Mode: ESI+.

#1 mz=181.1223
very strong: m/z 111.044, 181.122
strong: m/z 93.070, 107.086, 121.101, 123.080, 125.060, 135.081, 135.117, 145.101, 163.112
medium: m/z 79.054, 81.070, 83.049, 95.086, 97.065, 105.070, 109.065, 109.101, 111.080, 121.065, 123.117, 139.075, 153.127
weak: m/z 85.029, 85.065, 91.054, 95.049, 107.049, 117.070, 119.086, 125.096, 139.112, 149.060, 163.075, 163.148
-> Ion formula C11H17O2+; adduct and structure open. It comes off at 8.1 min.
Fragment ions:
- 181.122 = C11H17O2+ (precursor)
- 163.112 = C11H15O+ loss of H2O
- 153.127 = C10H17O+ loss of CO
- 145.101 = C11H13+ loss of 2 H2O
- 139.112 = C9H15O+ loss of C2H2O
- 139.075 = C8H11O2+ loss of C3H6
- 135.117 = C10H15+ loss of CH2O2
- 135.081 = C9H11O+ loss of C2H6O
- 125.060 = C7H9O2+ loss of C4H8
- 123.117 = C9H15+ loss of C2H2O2
- 121.065 = C8H9O+ loss of C3H8O
- 119.086 = C9H11+ loss of C2H6O2
- 111.080 = C7H11O+ loss of C4H6O
- 111.044 = C6H7O2+ loss of C5H10
- 109.101 = C8H13+ loss of C3H4O2
- 109.065 = C7H9O+ loss of C4H8O
- 107.086 = C8H11+ loss of C3H6O2
- 105.070 = C8H9+ loss of C3H8O2
- 97.065 = C6H9O+ loss of C5H8O
- 95.086 = C7H11+ loss of C4H6O2
- 95.049 = C6H7O+ loss of C5H10O
- 93.070 = C7H9+ loss of C4H8O2
- 91.054 = C7H7+ loss of C4H10O2
- 85.065 = C5H9O+ loss of C6H8O
- 85.029 = C4H5O2+ loss of C7H12
- 83.049 = C5H7O+ loss of C6H10O
- 81.070 = C6H9+
- 79.054 = C6H7+

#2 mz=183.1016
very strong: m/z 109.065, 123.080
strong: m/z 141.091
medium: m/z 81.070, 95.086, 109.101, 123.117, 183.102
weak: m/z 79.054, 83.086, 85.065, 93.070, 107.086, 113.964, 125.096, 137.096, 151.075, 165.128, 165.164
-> Level 3: related to the [M+H]+ ion of 2-Methyl-5-(prop-1-en-2-yl)cyclohex-3-enone, C=C(C)C1C=CC(C)C(=O)C1, with +O2 (+31.9898 Da). Ion C10H15O3+, neutral C10H14O3. Reads as two more oxygens. Treat the relationship as a lead only. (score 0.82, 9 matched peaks). It comes off at 8.1 min.
Fragment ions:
- 183.102 = C10H15O3+ (precursor)
- 141.091 = C8H13O2+ loss of C2H2O
- 109.101 = C8H13+ loss of C2H2O3
- 109.065 = C7H9O+ loss of C3H6O2
- 107.086 = C8H11+ loss of C2H4O3
- 95.086 = C7H11+ loss of C3H4O3
- 93.070 = C7H9+ loss of C3H6O3
- 81.070 = C6H9+

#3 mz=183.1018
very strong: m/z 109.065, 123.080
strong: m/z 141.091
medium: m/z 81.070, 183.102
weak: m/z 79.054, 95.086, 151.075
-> Ion formula C10H15O3+; adduct and structure open. It comes off at 8.2 min.
Fragment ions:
- 183.102 = C10H15O3+ (precursor)
- 141.091 = C8H13O2+ loss of C2H2O
- 109.065 = C7H9O+ loss of C3H6O2
- 81.070 = C6H9+

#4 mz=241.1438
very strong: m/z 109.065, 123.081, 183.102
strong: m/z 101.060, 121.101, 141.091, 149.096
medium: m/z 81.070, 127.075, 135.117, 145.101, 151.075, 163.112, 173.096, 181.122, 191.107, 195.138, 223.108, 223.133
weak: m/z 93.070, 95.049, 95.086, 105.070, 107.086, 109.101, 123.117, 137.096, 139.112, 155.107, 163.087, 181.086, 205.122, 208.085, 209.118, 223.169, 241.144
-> Ion formula C13H21O4+; adduct and structure open. It comes off at 8.2 min.
Fragment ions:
- 241.144 = C13H21O4+ (precursor)
- 223.133 = C13H19O3+ loss of H2O
- 195.138 = C12H19O2+ loss of CH2O2
- 191.107 = C12H15O2+ loss of CH6O2
- 183.102 = C10H15O3+ loss of C3H6O
- 181.122 = C11H17O2+ loss of C2H4O2
- 173.096 = C12H13O+ loss of CH8O3
- 163.112 = C11H15O+ loss of C2H6O3
- 151.075 = C9H11O2+ loss of C4H10O2
- 149.096 = C10H13O+ loss of C3H8O3
- 145.101 = C11H13+ loss of C2H8O4
- 141.091 = C8H13O2+
- 137.096 = C9H13O+
- 135.117 = C10H15+
- 127.075 = C7H11O2+
- 123.117 = C9H15+
- 109.065 = C7H9O+
- 107.086 = C8H11+
- 101.060 = C5H9O2+
- 81.070 = C6H9+

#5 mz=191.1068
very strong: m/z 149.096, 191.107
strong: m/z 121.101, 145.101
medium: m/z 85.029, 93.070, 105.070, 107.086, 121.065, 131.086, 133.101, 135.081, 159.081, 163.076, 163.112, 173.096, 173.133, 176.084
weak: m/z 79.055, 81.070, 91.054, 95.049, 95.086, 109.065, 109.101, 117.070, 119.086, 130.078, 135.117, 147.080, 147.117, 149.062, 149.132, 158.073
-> Ion formula C12H15O2+; adduct and structure open. It comes off at 8.1 min.
Fragment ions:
- 191.107 = C12H15O2+ (precursor)
- 173.096 = C12H13O+ loss of H2O
- 163.112 = C11H15O+ loss of CO
- 163.076 = C10H11O2+ loss of C2H4
- 159.081 = C11H11O+ loss of CH4O
- 149.096 = C10H13O+ loss of C2H2O
- 145.101 = C11H13+ loss of CH2O2
- 135.117 = C10H15+ loss of C2O2
- 135.081 = C9H11O+ loss of C3H4O
- 133.101 = C10H13+ loss of C2H2O2
- 131.086 = C10H11+ loss of C2H4O2
- 121.065 = C8H9O+ loss of C4H6O
- 119.086 = C9H11+ loss of C3H4O2
- 117.070 = C9H9+ loss of C3H6O2
- 107.086 = C8H11+ loss of C4H4O2
- 105.070 = C8H9+ loss of C4H6O2
- 93.070 = C7H9+ loss of C5H6O2
- 91.054 = C7H7+
- 85.029 = C4H5O2+

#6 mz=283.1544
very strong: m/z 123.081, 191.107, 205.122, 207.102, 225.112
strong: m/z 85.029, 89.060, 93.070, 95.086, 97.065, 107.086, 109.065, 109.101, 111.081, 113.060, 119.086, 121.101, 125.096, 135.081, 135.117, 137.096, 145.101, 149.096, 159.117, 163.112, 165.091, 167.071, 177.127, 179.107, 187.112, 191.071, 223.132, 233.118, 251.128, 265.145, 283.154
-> Likely formula C15H22O5 ([M+H]+, ion C15H23O5+). It comes off at 8.2 min.
Ranked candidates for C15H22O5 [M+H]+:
- artemisinin, CC1CCC2C(C)C(=O)OC3OC4(C)CCC1C32OO4: 0.30
- COC12OOC(C)(C)C=C1C(=O)C(C)(C)C(=O)C2(C)C: 0.20
- 6-O-Methylpapyracon C, COC12OC(C)(C)C3CC31C(O)CC(=CC(C)O)C2=O: 0.06
- something else: 0.44
Fragment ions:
- 283.154 = C15H23O5+ (precursor)
- 251.128 = C14H19O4+ loss of CH4O
- 233.118 = C14H17O3+ loss of CH6O2
- 225.112 = C12H17O4+ loss of C3H6O
- 207.102 = C12H15O3+ loss of C3H8O2
- 205.122 = C13H17O2+ loss of C2H6O3
- 191.107 = C12H15O2+ loss of C3H8O3
- 187.112 = C13H15O+ loss of C2H8O4
- 179.107 = C11H15O2+
- 177.127 = C12H17O+
- 167.071 = C9H11O3+
- 165.091 = C10H13O2+
- 163.112 = C11H15O+
- 159.117 = C12H15+
- 149.096 = C10H13O+
- 145.101 = C11H13+
- 137.096 = C9H13O+
- 135.117 = C10H15+
- 135.081 = C9H11O+
- 125.096 = C8H13O+
- 119.086 = C9H11+
- 113.060 = C6H9O2+
- 111.081 = C7H11O+
- 109.101 = C8H13+
- 109.065 = C7H9O+
- 107.086 = C8H11+
- 97.065 = C6H9O+
- 95.086 = C7H11+
- 93.070 = C7H9+
- 89.060 = C4H9O2+
- 85.029 = C4H5O2+

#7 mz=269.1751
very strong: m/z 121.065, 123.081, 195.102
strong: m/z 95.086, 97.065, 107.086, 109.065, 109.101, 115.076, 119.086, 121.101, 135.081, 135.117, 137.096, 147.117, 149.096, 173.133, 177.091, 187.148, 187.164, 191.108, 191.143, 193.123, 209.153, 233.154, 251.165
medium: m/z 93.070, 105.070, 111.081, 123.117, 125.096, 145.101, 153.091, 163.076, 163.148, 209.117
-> Ion formula C15H25O4+; adduct and structure open. It comes off at 8.1 min.
Fragment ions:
- 251.165 = C15H23O3+ loss of H2O
- 233.154 = C15H21O2+ loss of 2 H2O
- 209.153 = C13H21O2+ loss of C2H4O2
- 209.117 = C12H17O3+ loss of C3H8O
- 195.102 = C11H15O3+ loss of C4H10O
- 193.123 = C12H17O2+ loss of C3H8O2
- 191.143 = C13H19O+ loss of C2H6O3
- 187.148 = C14H19+ loss of CH6O4
- 173.133 = C13H17+ loss of C2H8O4
- 163.148 = C12H19+
- 153.091 = C9H13O2+
- 149.096 = C10H13O+
- 147.117 = C11H15+
- 145.101 = C11H13+
- 137.096 = C9H13O+
- 135.117 = C10H15+
- 135.081 = C9H11O+
- 125.096 = C8H13O+
- 123.117 = C9H15+
- 121.065 = C8H9O+
- 119.086 = C9H11+
- 115.076 = C6H11O2+
- 111.081 = C7H11O+
- 109.101 = C8H13+
- 109.065 = C7H9O+
- 107.086 = C8H11+
- 105.070 = C8H9+
- 97.065 = C6H9O+
- 95.086 = C7H11+
- 93.070 = C7H9+

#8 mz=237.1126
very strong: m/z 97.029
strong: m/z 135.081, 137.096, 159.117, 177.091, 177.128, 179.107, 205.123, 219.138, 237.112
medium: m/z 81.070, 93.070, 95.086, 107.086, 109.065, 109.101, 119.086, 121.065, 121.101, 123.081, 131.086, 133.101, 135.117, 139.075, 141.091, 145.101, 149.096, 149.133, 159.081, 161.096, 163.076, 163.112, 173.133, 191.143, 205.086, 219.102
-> Ion formula C13H17O4+; adduct and structure open. It comes off at 8.2 min.
Fragment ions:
- 237.112 = C13H17O4+ (precursor)
- 219.102 = C13H15O3+ loss of H2O
- 205.086 = C12H13O3+ loss of CH4O
- 179.107 = C11H15O2+ loss of C2H2O2
- 177.091 = C11H13O2+ loss of C2H4O2
- 163.112 = C11H15O+ loss of C2H2O3
- 163.076 = C10H11O2+ loss of C3H6O2
- 161.096 = C11H13O+ loss of C2H4O3
- 159.117 = C12H15+ loss of CH2O4
- 159.081 = C11H11O+ loss of C2H6O3
- 149.133 = C11H17+ loss of C2O4
- 149.096 = C10H13O+ loss of C3H4O3
- 145.101 = C11H13+ loss of C2H4O4
- 141.091 = C8H13O2+ loss of C5H4O2
- 139.075 = C8H11O2+ loss of C5H6O2
- 137.096 = C9H13O+
- 135.117 = C10H15+
- 135.081 = C9H11O+
- 133.101 = C10H13+
- 131.086 = C10H11+
- 121.065 = C8H9O+
- 119.086 = C9H11+
- 109.101 = C8H13+
- 109.065 = C7H9O+
- 107.086 = C8H11+
- 97.029 = C5H5O2+
- 95.086 = C7H11+
- 93.070 = C7H9+
- 81.070 = C6H9+

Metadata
Source given for the study: environmental samples
Mass spectrometer: Q Exactive
Sample: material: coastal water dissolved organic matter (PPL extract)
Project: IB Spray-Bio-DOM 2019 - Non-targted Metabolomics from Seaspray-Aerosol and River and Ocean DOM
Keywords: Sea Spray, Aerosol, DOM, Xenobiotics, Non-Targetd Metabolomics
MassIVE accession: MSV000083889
